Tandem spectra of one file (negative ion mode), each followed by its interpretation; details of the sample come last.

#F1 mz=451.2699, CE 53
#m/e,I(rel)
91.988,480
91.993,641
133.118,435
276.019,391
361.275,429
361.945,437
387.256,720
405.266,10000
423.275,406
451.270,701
The ion is C25H39O7-. Class: Steroids and steroid derivatives. Confidence 0.98. Retention time: 1.4 min.
Fragment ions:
  451.270 C25H39O7- (precursor)
  423.275 C24H39O6-
  405.266 C24H37O5-
  387.256 C24H35O4-
  361.275 C23H37O3-

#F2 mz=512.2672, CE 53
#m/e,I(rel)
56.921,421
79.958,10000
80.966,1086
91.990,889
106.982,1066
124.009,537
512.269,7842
Ion C26H42NO7S-, likely [M-H]- of C26H43NO7S; structure open. Class: Steroids and steroid derivatives. Confidence 0.99. Retention time: 2.2 min.
Fragment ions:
  512.269 C26H42NO7S- (precursor)
  80.966 HO3S-
Possible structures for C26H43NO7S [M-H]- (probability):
  0.09 CC(C=CC(=O)NCCS(=O)(=O)O)C1CCC2C3C(O)C(O)C4CC(O)CCC4(C)C3CCC12C
  0.04 CC(CCC(=O)NCCS(=O)(=O)O)C1CCC2C3C(O)C=C4CC(O)CCC4(C)C3CC(O)C12C (in silico)
  0.87 none of these

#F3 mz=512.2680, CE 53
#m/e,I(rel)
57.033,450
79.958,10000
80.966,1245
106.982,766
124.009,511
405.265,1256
Ion C26H42NO7S-, likely [M-H]- of C26H43NO7S; structure open. Confidence 0.98. Retention time: 2.7 min.
Fragment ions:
  405.265 C24H37O5-
  80.966 HO3S-
Possible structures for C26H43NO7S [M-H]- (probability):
  0.09 CC(C=CC(=O)NCCS(=O)(=O)O)C1CCC2C3C(O)C(O)C4CC(O)CCC4(C)C3CCC12C
  0.04 CC(CCC(=O)NCCS(=O)(=O)O)C1CCC2C3C(O)C=C4CC(O)CCC4(C)C3CC(O)C12C (in silico)
  0.87 none of these

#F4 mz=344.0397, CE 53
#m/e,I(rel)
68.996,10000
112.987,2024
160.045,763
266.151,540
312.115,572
Unknown. Retention time: 2.9 min.

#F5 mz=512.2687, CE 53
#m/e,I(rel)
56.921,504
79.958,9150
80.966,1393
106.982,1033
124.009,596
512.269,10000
Ion C26H42NO7S-, likely [M-H]- of C26H43NO7S; structure open. Confidence 0.99. Retention time: 3.0 min.
Fragment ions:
  512.269 C26H42NO7S- (precursor)
  80.966 HO3S-
Possible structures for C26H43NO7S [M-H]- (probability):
  0.09 CC(C=CC(=O)NCCS(=O)(=O)O)C1CCC2C3C(O)C(O)C4CC(O)CCC4(C)C3CCC12C
  0.04 CC(CCC(=O)NCCS(=O)(=O)O)C1CCC2C3C(O)C=C4CC(O)CCC4(C)C3CC(O)C12C (in silico)
  0.87 none of these

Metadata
Organism: Mus musculus
Mass spectrometer: Thermo Q Exactive Orbitrap
This injection: dose: 3 µg per mouse; time: 4 h after injection; material: duodenum intestinal content; treatment: intracerebroventricular leptin; sample source: Intestinal content; treatment group: Leptin
Project: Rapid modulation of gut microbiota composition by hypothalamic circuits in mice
